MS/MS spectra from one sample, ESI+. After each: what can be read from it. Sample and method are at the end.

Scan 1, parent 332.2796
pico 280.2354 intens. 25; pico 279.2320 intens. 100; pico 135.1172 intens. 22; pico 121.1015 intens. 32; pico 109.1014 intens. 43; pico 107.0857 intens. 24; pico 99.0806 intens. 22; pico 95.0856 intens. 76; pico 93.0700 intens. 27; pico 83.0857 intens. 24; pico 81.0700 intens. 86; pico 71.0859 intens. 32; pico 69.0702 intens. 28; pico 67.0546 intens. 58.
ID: Ion C18H38NO4+, likely [M+NH4]+ of C18H34O4; structure open. RT = 4.8 min.
Annotated peaks: 67.0546 C5H7+; 69.0702 C5H9+; 71.0859 C5H11+; 81.0700 C6H9+; 83.0857 C6H11+; 93.0700 C7H9+; 95.0856 C7H11+; 99.0806 C6H11O+; 107.0857 C8H11+; 109.1014 C8H13+; 121.1015 C9H13+; 135.1172 C10H15+; 279.2320 C18H31O2+ loss of 2 H2O + NH3

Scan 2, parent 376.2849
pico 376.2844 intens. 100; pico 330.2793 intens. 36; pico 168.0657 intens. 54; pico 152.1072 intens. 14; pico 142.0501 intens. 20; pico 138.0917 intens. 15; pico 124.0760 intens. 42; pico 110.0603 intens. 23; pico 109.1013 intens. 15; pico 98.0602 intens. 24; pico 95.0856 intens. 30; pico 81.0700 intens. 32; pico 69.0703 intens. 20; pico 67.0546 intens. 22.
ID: Composition C23H38NO3+; not identified further. RT = 6.0 min.
Annotated peaks: 67.0546 C5H7+; 69.0703 C5H9+; 81.0700 C6H9+; 95.0856 C7H11+; 98.0602 C5H8NO+; 109.1013 C8H13+; 110.0603 C6H8NO+; 124.0760 C7H10NO+; 138.0917 C8H12NO+; 142.0501 C6H8NO3+; 152.1072 C9H14NO+; 168.0657 C8H10NO3+; 330.2793 C22H36NO+ loss of CH2O2; 376.2844 precursor

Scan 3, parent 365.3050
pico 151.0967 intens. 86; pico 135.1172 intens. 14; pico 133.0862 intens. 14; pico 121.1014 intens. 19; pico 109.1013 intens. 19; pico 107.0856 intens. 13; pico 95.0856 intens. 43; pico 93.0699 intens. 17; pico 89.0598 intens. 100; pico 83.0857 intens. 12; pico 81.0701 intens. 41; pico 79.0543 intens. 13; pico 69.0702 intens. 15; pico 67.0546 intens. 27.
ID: Composition C23H41O3+; not identified further. RT = 6.6 min.
Annotated peaks: 67.0546 C5H7+; 69.0702 C5H9+; 79.0543 C6H7+; 81.0701 C6H9+; 83.0857 C6H11+; 93.0699 C7H9+; 95.0856 C7H11+; 107.0856 C8H11+; 109.1013 C8H13+; 121.1014 C9H13+; 135.1172 C10H15+

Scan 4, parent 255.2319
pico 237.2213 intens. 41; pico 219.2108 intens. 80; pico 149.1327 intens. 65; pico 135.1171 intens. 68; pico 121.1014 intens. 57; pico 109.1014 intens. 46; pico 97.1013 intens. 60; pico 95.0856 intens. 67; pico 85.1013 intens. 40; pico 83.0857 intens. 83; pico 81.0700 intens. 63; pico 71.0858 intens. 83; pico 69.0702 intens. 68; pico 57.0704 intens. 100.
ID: Composition C16H31O2+; not identified further. Class: Fatty Acyls. RT = 5.3 min.
Annotated peaks: 57.0704 C4H9+; 69.0702 C5H9+; 71.0858 C5H11+; 81.0700 C6H9+; 83.0857 C6H11+; 85.1013 C6H13+; 95.0856 C7H11+; 97.1013 C7H13+; 109.1014 C8H13+; 121.1014 C9H13+; 135.1171 C10H15+; 219.2108 C16H27+ loss of 2 H2O; 237.2213 C16H29O+ loss of H2O

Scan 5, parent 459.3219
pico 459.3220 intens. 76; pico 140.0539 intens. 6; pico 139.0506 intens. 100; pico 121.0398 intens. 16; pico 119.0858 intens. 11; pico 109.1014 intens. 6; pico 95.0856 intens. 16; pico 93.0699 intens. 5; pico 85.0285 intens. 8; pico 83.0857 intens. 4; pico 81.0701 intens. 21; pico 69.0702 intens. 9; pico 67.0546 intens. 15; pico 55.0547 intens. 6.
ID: Ion formula probably C27H43N2O4+. RT = 5.4 min.
Annotated peaks: 55.0547 C4H7+; 67.0546 C5H7+; 69.0702 C5H9+; 81.0701 C6H9+; 83.0857 C6H11+; 85.0285 C4H5O2+; 93.0699 C7H9+; 95.0856 C7H11+; 109.1014 C8H13+; 119.0858 C9H11+; 121.0398 C6H5N2O+; 139.0506 C6H7N2O2+; 459.3220 precursor

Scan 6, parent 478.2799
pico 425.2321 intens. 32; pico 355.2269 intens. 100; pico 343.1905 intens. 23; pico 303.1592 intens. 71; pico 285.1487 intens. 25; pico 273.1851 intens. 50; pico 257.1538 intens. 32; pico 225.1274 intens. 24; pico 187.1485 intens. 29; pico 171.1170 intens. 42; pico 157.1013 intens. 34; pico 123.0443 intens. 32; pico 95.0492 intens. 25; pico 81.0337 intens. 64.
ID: Composition C26H40NO7+; not identified further. RT = 4.1 min.
Annotated peaks: 81.0337 C5H5O+; 95.0492 C6H7O+; 123.0443 C7H7O2+; 157.1013 C12H13+; 171.1170 C13H15+; 187.1485 C14H19+; 225.1274 C16H17O+; 257.1538 C17H21O2+; 273.1851 C18H25O2+; 285.1487 C18H21O3+; 303.1592 C18H23O4+; 343.1905 C21H27O4+; 355.2269 C23H31O3+; 425.2321 C26H33O5+ loss of 2 H2O + NH3

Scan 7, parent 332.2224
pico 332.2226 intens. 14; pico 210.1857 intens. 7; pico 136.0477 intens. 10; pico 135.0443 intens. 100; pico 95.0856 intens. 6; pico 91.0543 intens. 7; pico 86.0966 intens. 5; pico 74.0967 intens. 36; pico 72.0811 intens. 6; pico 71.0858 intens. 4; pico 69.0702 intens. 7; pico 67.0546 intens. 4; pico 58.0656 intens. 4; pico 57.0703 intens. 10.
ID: Composition C20H30NO3+; not identified further. Class: Benzodioxoles. RT = 5.4 min.
Annotated peaks: 57.0703 C4H9+; 67.0546 C5H7+; 69.0702 C5H9+; 71.0858 C5H11+; 72.0811 C4H10N+; 74.0967 C4H12N+; 86.0966 C5H12N+; 91.0543 C7H7+; 95.0856 C7H11+; 135.0443 C8H7O2+; 210.1857 C13H24NO+; 332.2226 precursor

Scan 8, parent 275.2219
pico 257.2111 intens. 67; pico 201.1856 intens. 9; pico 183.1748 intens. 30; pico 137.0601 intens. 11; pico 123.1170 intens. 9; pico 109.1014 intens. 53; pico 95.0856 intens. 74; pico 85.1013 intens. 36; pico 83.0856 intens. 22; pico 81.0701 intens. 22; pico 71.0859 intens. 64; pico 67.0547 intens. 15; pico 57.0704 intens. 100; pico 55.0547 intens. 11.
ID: [M+H]+ of MG 12:0, C15H30O4. RT = 5.4 min.
Annotated peaks: 55.0547 C4H7+; 57.0704 C4H9+; 67.0547 C5H7+; 71.0859 C5H11+; 81.0701 C6H9+; 83.0856 C6H11+; 85.1013 C6H13+; 95.0856 C7H11+; 109.1014 C8H13+; 123.1170 C9H15+; 183.1748 C12H23O+ loss of C3H8O3; 201.1856 C12H25O2+ loss of C3H6O2; 257.2111 C15H29O3+ loss of H2O

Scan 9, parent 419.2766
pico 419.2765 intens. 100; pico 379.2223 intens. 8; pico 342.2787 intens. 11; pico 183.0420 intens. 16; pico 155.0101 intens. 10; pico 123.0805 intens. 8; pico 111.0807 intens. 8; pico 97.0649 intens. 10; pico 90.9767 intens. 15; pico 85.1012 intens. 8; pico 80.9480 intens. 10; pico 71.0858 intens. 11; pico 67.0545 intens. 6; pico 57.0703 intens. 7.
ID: Composition C23H40NaO5+; not identified further. This ion alone may not settle the call. RT = 6.7 min.
Annotated peaks: 57.0703 C4H9+; 67.0545 C5H7+; 71.0858 C5H11+; 85.1012 C6H13+; 97.0649 C6H9O+; 111.0807 C7H11O+; 123.0805 C8H11O+; 419.2765 precursor

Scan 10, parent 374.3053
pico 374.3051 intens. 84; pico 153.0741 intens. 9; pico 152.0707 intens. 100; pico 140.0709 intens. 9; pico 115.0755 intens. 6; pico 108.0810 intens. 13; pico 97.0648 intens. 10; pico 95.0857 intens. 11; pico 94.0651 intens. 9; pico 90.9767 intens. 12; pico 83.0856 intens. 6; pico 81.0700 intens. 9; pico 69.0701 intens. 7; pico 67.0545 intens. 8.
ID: Composition C24H40NO2+; not identified further. RT = 7.1 min.
Annotated peaks: 67.0545 C5H7+; 69.0701 C5H9+; 81.0700 C6H9+; 83.0856 C6H11+; 94.0651 C6H8N+; 95.0857 C7H11+; 97.0648 C6H9O+; 108.0810 C7H10N+; 115.0755 C6H11O2+; 140.0709 C7H10NO2+; 152.0707 C8H10NO2+; 374.3051 precursor

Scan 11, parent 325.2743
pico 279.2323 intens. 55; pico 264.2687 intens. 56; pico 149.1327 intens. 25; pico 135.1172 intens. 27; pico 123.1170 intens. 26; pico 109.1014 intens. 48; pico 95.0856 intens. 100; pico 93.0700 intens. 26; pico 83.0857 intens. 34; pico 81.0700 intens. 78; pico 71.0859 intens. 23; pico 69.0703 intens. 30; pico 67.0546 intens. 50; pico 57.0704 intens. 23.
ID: Composition C20H37O3+; not identified further. RT = 5.9 min.
Annotated peaks: 57.0704 C4H9+; 67.0546 C5H7+; 69.0703 C5H9+; 71.0859 C5H11+; 81.0700 C6H9+; 83.0857 C6H11+; 93.0700 C7H9+; 95.0856 C7H11+; 109.1014 C8H13+; 123.1170 C9H15+; 135.1172 C10H15+; 149.1327 C11H17+; 279.2323 C18H31O2+ loss of C2H6O

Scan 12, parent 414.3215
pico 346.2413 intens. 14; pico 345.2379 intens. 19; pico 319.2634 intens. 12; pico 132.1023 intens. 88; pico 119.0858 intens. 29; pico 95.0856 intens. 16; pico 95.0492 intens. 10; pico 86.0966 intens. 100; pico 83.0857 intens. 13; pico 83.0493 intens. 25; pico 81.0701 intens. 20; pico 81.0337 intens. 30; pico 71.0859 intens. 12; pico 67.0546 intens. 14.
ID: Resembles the [M+H]+ spectrum of Leu-C16:0 (CCCCCCCCCCCCCCCC(=O)NC(CC(C)C)C(=O)O, m/z 370.3316); the precursor differs by +CO2. (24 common, 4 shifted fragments) Formula C23H43NO5, [M+H]+. The link is tentative. RT = 6.0 min.
Annotated peaks: 67.0546 C5H7+; 71.0859 C5H11+; 81.0701 C6H9+; 83.0857 C6H11+; 86.0966 C5H12N+; 95.0856 C7H11+; 119.0858 C9H11+; 132.1023 C6H14NO2+

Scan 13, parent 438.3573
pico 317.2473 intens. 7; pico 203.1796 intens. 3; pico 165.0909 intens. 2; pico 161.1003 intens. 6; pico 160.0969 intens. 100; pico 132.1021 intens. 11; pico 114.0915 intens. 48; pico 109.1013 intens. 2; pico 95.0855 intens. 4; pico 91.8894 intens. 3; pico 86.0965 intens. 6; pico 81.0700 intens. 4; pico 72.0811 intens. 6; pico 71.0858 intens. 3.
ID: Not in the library, but it fragments like FA 19:1 amide of leucine offset by +27.9949 = +CO. (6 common, 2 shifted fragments) So [M+H]+ of C26H47NO4. The link is tentative. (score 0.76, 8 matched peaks). RT = 5.6 min.
Annotated peaks: 71.0858 C5H11+; 81.0700 C6H9+; 86.0965 C5H12N+; 95.0855 C7H11+; 109.1013 C8H13+; 114.0915 C6H12NO+; 132.1021 C6H14NO2+; 160.0969 C7H14NO3+

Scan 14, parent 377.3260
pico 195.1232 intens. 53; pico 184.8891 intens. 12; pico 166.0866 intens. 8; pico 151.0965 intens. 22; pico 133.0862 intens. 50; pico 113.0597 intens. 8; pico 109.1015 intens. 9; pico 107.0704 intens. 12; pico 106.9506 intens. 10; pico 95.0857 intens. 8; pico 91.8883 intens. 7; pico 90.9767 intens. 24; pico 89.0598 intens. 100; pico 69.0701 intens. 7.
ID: Ion C21H45O5+, likely [M+H]+ of C21H44O5; structure open. Class: Organooxygen compounds. RT = 6.3 min.
Annotated peaks: 69.0701 C5H9+; 95.0857 C7H11+; 107.0704 C4H11O3+; 109.1015 C8H13+; 113.0597 C6H9O2+; 151.0965 C6H15O4+; 195.1232 C8H19O5+
Ranked candidates for C21H44O5 [M+H]+: 2-[2-[2-(2-tridecoxyethoxy)ethoxy]ethoxy]ethanol, CCCCCCCCCCCCCOCCOCCOCCOCCO (46%); 2-[2-[2-[2-(11-methyldodecoxy)ethoxy]ethoxy]ethoxy]ethanol, CC(C)CCCCCCCCCCOCCOCCOCCOCCO (3%); none of these (51%)

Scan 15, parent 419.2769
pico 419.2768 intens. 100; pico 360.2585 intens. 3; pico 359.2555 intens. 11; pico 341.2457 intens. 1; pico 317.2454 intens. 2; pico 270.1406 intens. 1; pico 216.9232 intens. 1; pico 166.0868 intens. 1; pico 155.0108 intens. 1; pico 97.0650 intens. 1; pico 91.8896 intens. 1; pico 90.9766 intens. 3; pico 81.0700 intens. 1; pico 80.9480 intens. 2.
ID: Ion C23H40NaO5+, likely [M+Na]+ of C23H40O5; structure open. RT = 5.5 min.
Annotated peaks: 81.0700 C6H9+; 97.0650 C6H9O+; 317.2454 C19H34NaO2+; 341.2457 C21H34NaO2+ loss of C2H6O3; 359.2555 C21H36NaO3+ loss of C2H4O2; 419.2768 precursor
Ranked candidates for C23H40O5 [M+Na]+: CCCCCC=CCC=CCCCCCCCC(=O)C(O)C(O)COC(C)=O (4%); C=CCCCCCCCC(OC(C)=O)C1CC(OC(C)=O)C(CCCCC)O1 (3%); CC(=O)OCC(O)CC(=O)CCCCCCCC=CCC=CCCCCCO (in silico) (3%); none of these (90%)

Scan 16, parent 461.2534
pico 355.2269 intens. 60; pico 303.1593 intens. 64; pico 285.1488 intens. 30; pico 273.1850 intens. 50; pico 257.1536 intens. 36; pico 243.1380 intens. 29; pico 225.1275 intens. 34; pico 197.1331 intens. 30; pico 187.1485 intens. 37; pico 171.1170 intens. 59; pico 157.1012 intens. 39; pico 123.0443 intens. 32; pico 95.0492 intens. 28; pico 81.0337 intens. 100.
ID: Ion C26H37O7+, likely [M+H]+ of C26H36O7; structure open. RT = 4.1 min.
Annotated peaks: 81.0337 C5H5O+; 95.0492 C6H7O+; 123.0443 C7H7O2+; 157.1012 C12H13+; 171.1170 C13H15+; 187.1485 C14H19+; 197.1331 C15H17+; 225.1275 C16H17O+; 243.1380 C16H19O2+; 257.1536 C17H21O2+; 273.1850 C18H25O2+; 285.1488 C18H21O3+; 303.1593 C18H23O4+; 355.2269 C23H31O3+

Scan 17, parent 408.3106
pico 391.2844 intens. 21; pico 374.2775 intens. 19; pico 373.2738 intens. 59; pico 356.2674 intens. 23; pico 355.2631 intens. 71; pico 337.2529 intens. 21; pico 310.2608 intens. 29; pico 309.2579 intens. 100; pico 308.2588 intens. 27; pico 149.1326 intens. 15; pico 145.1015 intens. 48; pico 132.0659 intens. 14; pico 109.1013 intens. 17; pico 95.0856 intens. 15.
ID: Composition C24H42NO4+; not identified further. Class: Steroids and steroid derivatives. RT = 4.7 min.
Annotated peaks: 95.0856 C7H11+; 109.1013 C8H13+; 145.1015 C11H13+; 149.1326 C11H17+; 308.2588 C19H34NO2+; 309.2579 C23H33+ loss of CH9NO4; 337.2529 C24H33O+ loss of H9NO3; 355.2631 C24H35O2+ loss of 2 H2O + NH3; 373.2738 C24H37O3+ loss of H2O + NH3; 391.2844 C24H39O4+ loss of NH3

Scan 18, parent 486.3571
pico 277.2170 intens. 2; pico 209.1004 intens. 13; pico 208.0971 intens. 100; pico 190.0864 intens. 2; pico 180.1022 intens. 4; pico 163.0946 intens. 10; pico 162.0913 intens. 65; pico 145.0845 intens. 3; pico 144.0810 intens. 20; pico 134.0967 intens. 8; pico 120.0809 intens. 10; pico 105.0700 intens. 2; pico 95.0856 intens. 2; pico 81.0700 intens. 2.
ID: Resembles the [M+H]+ spectrum of FA 19:1 amide of phenylalanine (m/z 444.3472); the precursor differs by +C2H2O. (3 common, 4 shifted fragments) Formula C30H47NO4, [M+H]+. Treat the relationship as a lead only. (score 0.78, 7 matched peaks). RT = 5.8 min.
Annotated peaks: 81.0700 C6H9+; 95.0856 C7H11+; 120.0809 C8H10N+; 162.0913 C10H12NO+; 208.0971 C11H14NO3+

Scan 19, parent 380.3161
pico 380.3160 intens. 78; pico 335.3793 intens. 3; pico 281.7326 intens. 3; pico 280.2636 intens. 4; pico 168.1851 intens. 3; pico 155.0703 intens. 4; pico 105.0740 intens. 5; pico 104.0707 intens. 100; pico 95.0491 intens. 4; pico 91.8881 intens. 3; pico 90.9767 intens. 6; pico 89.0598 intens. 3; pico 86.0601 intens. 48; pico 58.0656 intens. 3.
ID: Composition C23H42NO3+; not identified further. RT = 4.5 min.
Annotated peaks: 86.0601 C4H8NO+; 104.0707 C4H10NO2+; 155.0703 C8H11O3+; 280.2636 C18H34NO+; 380.3160 precursor

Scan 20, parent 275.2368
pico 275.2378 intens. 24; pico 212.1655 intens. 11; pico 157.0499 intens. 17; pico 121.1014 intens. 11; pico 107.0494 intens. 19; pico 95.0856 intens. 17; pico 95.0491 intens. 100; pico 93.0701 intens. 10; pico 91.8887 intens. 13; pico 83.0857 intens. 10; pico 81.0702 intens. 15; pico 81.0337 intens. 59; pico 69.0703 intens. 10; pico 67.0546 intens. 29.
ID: Composition C19H31O+; not identified further. RT = 6.4 min.
Annotated peaks: 67.0546 C5H7+; 69.0703 C5H9+; 81.0337 C5H5O+; 81.0702 C6H9+; 83.0857 C6H11+; 93.0701 C7H9+; 95.0491 C6H7O+; 95.0856 C7H11+; 107.0494 C7H7O+; 121.1014 C9H13+; 275.2378 precursor
Ranked candidates for C19H30O [M+H]+: C=CCCCCCCCCCCCC=Cc1ccco1 (in silico) (10%); none of these (90%)

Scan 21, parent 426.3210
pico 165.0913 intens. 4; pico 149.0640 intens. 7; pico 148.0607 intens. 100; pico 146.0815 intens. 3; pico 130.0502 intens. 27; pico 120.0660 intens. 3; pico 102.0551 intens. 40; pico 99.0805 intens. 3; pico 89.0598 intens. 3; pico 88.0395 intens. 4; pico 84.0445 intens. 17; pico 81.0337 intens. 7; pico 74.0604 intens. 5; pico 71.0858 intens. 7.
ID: Ion C24H44NO5+, likely [M+H]+ of C24H43NO5; structure open. Class: Carboxylic acids and derivatives. RT = 5.2 min.
Annotated peaks: 71.0858 C5H11+; 74.0604 C3H8NO+; 81.0337 C5H5O+; 84.0445 C4H6NO+; 88.0395 C3H6NO2+; 102.0551 C4H8NO2+; 130.0502 C5H8NO3+; 148.0607 C5H10NO4+; 165.0913 C10H13O2+

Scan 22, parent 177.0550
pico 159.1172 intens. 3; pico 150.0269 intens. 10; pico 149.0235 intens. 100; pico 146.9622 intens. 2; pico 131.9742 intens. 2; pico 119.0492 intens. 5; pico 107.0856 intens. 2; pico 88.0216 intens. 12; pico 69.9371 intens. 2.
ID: Composition C10H9O3+; not identified further. May be an in-source fragment. RT = 4.4 min.
Annotated peaks: 119.0492 C8H7O+ loss of C2H2O2; 149.0235 C8H5O3+ loss of C2H4

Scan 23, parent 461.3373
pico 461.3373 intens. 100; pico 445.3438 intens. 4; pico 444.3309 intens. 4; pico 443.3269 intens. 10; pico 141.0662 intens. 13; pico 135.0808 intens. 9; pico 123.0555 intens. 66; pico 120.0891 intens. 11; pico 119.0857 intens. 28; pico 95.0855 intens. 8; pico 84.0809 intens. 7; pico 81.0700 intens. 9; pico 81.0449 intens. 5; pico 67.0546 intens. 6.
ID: Composition C27H45N2O4+; not identified further. RT = 5.1 min.
Annotated peaks: 67.0546 C5H7+; 81.0449 C4H5N2+; 81.0700 C6H9+; 84.0809 C5H10N+; 95.0855 C7H11+; 119.0857 C9H11+; 123.0555 C6H7N2O+; 135.0808 C9H11O+; 141.0662 C6H9N2O2+; 443.3269 C27H43N2O3+ loss of H2O; 461.3373 precursor

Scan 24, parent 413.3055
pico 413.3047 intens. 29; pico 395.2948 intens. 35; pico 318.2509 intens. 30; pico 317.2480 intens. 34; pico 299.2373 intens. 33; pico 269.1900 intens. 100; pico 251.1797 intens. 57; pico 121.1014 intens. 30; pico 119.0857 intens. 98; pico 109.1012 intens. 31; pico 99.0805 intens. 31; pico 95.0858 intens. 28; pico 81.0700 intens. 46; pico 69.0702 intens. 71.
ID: Composition C27H41O3+; not identified further. RT = 5.7 min.
Annotated peaks: 69.0702 C5H9+; 81.0700 C6H9+; 95.0858 C7H11+; 99.0805 C6H11O+; 109.1012 C8H13+; 119.0857 C9H11+; 121.1014 C9H13+; 251.1797 C19H23+; 269.1900 C19H25O+; 299.2373 C21H31O+; 317.2480 C21H33O2+ loss of C6H8O; 395.2948 C27H39O2+ loss of H2O; 413.3047 precursor

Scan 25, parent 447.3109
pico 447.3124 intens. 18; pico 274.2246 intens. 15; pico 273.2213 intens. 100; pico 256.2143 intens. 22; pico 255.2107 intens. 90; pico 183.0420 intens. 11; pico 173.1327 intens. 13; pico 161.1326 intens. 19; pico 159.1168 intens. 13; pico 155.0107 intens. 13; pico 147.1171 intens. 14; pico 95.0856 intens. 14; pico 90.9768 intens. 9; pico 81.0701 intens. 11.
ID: Ion C27H43O5+, likely [M+H]+ of C27H42O5; structure open. RT = 5.7 min.
Annotated peaks: 81.0701 C6H9+; 95.0856 C7H11+; 147.1171 C11H15+; 159.1168 C12H15+; 161.1326 C12H17+; 173.1327 C13H17+; 255.2107 C19H27+; 273.2213 C19H29O+; 447.3124 precursor
Ranked candidates for C27H42O5 [M+H]+: CC1COC2(OC3CC4C5CCC6CC(O)CCC6(C)C5CCC4(C)C3C2C)C(O)C1=O (30%); CC1C2C(CC3C4CCC5CC(O)CCC5(C)C4CCC32C)OC12CCC(C(=O)O)CO2 (in silico) (4%); none of these (66%)

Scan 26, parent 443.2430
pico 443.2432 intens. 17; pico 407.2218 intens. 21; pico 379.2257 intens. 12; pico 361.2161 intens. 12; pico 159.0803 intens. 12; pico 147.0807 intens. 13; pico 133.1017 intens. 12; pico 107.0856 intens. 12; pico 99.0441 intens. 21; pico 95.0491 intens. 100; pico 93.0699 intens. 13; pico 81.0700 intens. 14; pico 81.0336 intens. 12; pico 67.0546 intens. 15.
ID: Composition C26H35O6+; not identified further. RT = 4.3 min.
Annotated peaks: 67.0546 C5H7+; 81.0336 C5H5O+; 81.0700 C6H9+; 93.0699 C7H9+; 95.0491 C6H7O+; 99.0441 C5H7O2+; 107.0856 C8H11+; 133.1017 C10H13+; 147.0807 C10H11O+; 159.0803 C11H11O+; 361.2161 C25H29O2+ loss of CH6O4; 407.2218 C26H31O4+ loss of 2 H2O; 443.2432 precursor
